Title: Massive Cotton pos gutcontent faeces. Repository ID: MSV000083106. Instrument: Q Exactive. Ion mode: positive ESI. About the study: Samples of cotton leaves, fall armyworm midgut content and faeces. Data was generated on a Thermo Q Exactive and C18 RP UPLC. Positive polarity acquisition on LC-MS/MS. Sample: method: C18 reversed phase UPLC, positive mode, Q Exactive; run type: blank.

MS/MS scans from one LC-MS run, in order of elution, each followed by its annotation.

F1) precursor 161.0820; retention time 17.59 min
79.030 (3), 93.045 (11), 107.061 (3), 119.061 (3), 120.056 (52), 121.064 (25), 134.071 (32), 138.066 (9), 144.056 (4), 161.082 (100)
The ion is C8H9N4+. Estimated probability 1.00.
Peak assignments: 79.030 C4H3N2+ (C4H6N2 lost) | 93.045 C5H5N2+ (C3H4N2 lost) | 107.061 C6H7N2+ (C2H2N2 lost) | 119.061 C7H7N2+ (CH2N2 lost) | 120.056 C6H6N3+ (C2H3N lost) | 121.064 C6H7N3+• | 134.071 C7H8N3+ (HCN lost) | 144.056 C8H6N3+ (NH3 lost) | 161.082 precursor

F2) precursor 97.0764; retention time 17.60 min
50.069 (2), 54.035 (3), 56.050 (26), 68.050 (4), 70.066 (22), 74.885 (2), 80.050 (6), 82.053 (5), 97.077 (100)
The ion is C5H9N2+. Estimated probability 1.00.
Peak assignments: 54.035 C3H4N+ (C2H5N lost) | 56.050 C3H6N+ (C2H3N lost) | 68.050 C4H6N+ (CH3N lost) | 70.066 C4H8N+ (HCN lost) | 80.050 C5H6N+ (NH3 lost) | 97.077 precursor

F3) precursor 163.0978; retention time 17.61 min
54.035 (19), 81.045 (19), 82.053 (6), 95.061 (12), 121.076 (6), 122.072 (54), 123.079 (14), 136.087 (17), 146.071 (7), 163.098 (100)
The ion is C8H11N4+. Estimated probability 1.00.
Peak assignments: 54.035 C3H4N+ | 81.045 C4H5N2+ (C4H6N2 lost) | 95.061 C5H7N2+ (C3H4N2 lost) | 121.076 C7H9N2+ (CH2N2 lost) | 122.072 C6H8N3+ (C2H3N lost) | 123.079 C6H9N3+• | 136.087 C7H10N3+ (HCN lost) | 146.071 C8H8N3+ (NH3 lost) | 163.098 precursor

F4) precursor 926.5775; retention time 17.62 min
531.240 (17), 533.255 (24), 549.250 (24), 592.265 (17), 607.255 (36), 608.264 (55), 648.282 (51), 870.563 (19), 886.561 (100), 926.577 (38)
Unassigned.

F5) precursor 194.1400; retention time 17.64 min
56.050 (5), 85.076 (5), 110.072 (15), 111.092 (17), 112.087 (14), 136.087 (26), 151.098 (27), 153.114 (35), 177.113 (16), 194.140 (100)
The ion is C9H16N5+. Estimated probability 1.00.
Peak assignments: 56.050 C3H6N+ | 85.076 C4H9N2+ | 110.072 C5H8N3+ (C4H8N2 lost) | 111.092 C6H11N2+ (C3H5N3 lost) | 112.087 C5H10N3+ (C4H6N2 lost) | 136.087 C7H10N3+ (C2H6N2 lost) | 151.098 C7H11N4+ (C2H5N lost) | 153.114 C7H13N4+ (C2H3N lost) | 194.140 precursor

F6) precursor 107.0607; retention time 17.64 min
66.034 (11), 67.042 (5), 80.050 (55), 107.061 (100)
Likely formula C6H6N2 ([M+H]+, ion C6H7N2+). Estimated probability 0.92.
Peak assignments: 66.034 C4H4N+ (C2H3N lost) | 80.050 C5H6N+ (HCN lost) | 107.061 precursor
Candidates for C6H6N2 [M+H]+, with the chance of each: 0.08 hex-3-enedinitrile, N#CCC=CCC#N | 0.03 2-Methyleneglutaronitrile, C=C(C#N)CCC#N | 0.89 something else

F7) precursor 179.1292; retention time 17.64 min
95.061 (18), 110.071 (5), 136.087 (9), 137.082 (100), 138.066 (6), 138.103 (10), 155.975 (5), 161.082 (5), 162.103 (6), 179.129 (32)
The ion is C9H15N4+. Estimated probability 0.99.
Peak assignments: 95.061 C5H7N2+ (C4H8N2 lost) | 110.071 C5H8N3+ (C4H7N lost) | 136.087 C7H10N3+ (C2H5N lost) | 137.082 C6H9N4+ (C3H6 lost) | 138.103 C7H12N3+ (C2H3N lost) | 162.103 C9H12N3+ (NH3 lost) | 179.129 precursor

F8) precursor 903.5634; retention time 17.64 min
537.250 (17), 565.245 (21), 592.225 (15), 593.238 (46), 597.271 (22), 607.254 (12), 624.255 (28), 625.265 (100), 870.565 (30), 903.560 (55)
Unassigned.

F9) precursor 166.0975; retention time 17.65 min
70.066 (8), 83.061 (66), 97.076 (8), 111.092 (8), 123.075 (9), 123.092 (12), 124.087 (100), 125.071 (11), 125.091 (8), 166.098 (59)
Likely formula C8H11N3O ([M+H]+, ion C8H12N3O+). Estimated probability 0.92.
Peak assignments: 70.066 C4H8N+ (C4H4N2O lost) | 83.061 C4H7N2+ (C4H5NO lost) | 97.076 C5H9N2+ (C3H3NO lost) | 111.092 C6H11N2+ (C2HNO lost) | 123.092 C7H11N2+ (HNCO lost) | 124.087 C6H10N3+ (C2H2O lost) | 125.071 C6H9N2O+ (C2H3N lost) | 166.098 precursor
Candidates for C8H11N3O [M+H]+, with the chance of each: 0.07 N-(2,5-dimethylpyrimidin-4-yl)acetamide, CC(=O)Nc1nc(C)ncc1C (in silico) | 0.04 CC(=O)Nc1cnc(C)nc1C (in silico) | 0.89 something else

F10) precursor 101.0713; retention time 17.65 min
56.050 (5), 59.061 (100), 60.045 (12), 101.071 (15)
The ion is C4H9N2O+. Estimated probability 0.95.
Peak assignments: 56.050 C3H6N+ (CH3NO lost) | 59.061 C2H7N2+ (C2H2O lost) | 60.045 C2H6NO+ (C2H3N lost) | 101.071 precursor

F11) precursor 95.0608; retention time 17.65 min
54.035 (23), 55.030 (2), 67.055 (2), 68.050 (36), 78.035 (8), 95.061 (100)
The ion is C5H7N2+. Class: Organonitrogen compounds. Estimated probability 1.00.
Peak assignments: 54.035 C3H4N+ (C2H3N lost) | 55.030 C2H3N2+ (C3H4 lost) | 68.050 C4H6N+ (HCN lost) | 78.035 C5H4N+ (NH3 lost) | 95.061 precursor

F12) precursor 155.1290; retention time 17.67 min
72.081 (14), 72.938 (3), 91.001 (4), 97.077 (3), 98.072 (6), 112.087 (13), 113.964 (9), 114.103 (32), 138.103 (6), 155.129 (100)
The ion is C7H15N4+. Estimated probability 0.99.
Peak assignments: 72.081 C4H10N+ (C3H5N3 lost) | 97.077 C5H9N2+ (C2H6N2 lost) | 98.072 C4H8N3+ (C3H7N lost) | 112.087 C5H10N3+ (C2H5N lost) | 114.103 C5H12N3+ (C2H3N lost) | 138.103 C7H12N3+ (NH3 lost) | 155.129 precursor

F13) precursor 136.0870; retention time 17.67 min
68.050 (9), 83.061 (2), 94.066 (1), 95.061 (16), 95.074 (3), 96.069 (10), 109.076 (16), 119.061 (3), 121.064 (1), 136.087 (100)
The ion is C7H10N3+. Estimated probability 1.00.
Peak assignments: 68.050 C4H6N+ (C3H4N2 lost) | 83.061 C4H7N2+ (C3H3N lost) | 94.066 C6H8N+ (CH2N2 lost) | 95.061 C5H7N2+ (C2H3N lost) | 109.076 C6H9N2+ (HCN lost) | 119.061 C7H7N2+ (NH3 lost) | 136.087 precursor

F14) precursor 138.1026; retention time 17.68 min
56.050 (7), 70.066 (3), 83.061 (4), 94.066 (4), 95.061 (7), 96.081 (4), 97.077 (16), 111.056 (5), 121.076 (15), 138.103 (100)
The ion is C7H12N3+. Estimated probability 1.00.
Peak assignments: 56.050 C3H6N+ (C4H6N2 lost) | 70.066 C4H8N+ (C3H4N2 lost) | 83.061 C4H7N2+ (C3H5N lost) | 94.066 C6H8N+ (CH4N2 lost) | 95.061 C5H7N2+ (C2H5N lost) | 96.081 C6H10N+ (CH2N2 lost) | 97.077 C5H9N2+ (C2H3N lost) | 121.076 C7H9N2+ (NH3 lost) | 138.103 precursor

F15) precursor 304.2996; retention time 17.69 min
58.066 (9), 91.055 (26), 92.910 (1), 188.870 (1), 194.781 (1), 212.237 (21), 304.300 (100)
[M]+ of C21H38N: Benzododecinium, CCCCCCCCCCCC[N+](C)(C)Cc1ccccc1, or an isomer much like it. Class: Benzene and substituted derivatives. Estimated probability 0.96.
Peak assignments: 58.066 C3H8N+ | 91.055 C7H7+ | 212.237 C14H30N+ (C7H8 lost) | 304.300 precursor
Candidates for C21H38N [M]+, with the chance of each: 0.96 Benzododecinium, CCCCCCCCCCCC[N+](C)(C)Cc1ccccc1 | 0.04 something else

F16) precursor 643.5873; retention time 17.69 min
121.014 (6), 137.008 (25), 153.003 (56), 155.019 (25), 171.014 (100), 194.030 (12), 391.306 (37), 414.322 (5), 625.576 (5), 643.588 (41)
No confident match or formula.

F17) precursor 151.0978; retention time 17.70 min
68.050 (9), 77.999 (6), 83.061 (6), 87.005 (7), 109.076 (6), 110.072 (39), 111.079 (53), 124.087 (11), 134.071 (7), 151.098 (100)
The ion is C7H11N4+. Estimated probability 0.99.
Peak assignments: 68.050 C4H6N+ (C3H5N3 lost) | 83.061 C4H7N2+ (C3H4N2 lost) | 109.076 C6H9N2+ (CH2N2 lost) | 110.072 C5H8N3+ (C2H3N lost) | 124.087 C6H10N3+ (HCN lost) | 134.071 C7H8N3+ (NH3 lost) | 151.098 precursor

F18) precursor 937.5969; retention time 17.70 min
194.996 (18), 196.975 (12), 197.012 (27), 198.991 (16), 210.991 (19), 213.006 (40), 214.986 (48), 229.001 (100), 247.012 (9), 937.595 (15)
Unknown.

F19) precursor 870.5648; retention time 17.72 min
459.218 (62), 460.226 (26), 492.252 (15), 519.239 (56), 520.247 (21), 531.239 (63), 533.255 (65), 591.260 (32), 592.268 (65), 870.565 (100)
No confident match or formula.

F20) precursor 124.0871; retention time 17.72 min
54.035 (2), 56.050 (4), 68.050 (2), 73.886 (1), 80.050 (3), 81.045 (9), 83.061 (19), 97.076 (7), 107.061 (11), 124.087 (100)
The ion is C6H10N3+. Estimated probability 1.00.
Peak assignments: 54.035 C3H4N+ (C3H6N2 lost) | 56.050 C3H6N+ (C3H4N2 lost) | 68.050 C4H6N+ (C2H4N2 lost) | 80.050 C5H6N+ (CH4N2 lost) | 81.045 C4H5N2+ (C2H5N lost) | 83.061 C4H7N2+ (C2H3N lost) | 97.076 C5H9N2+ (HCN lost) | 107.061 C6H7N2+ (NH3 lost) | 124.087 precursor
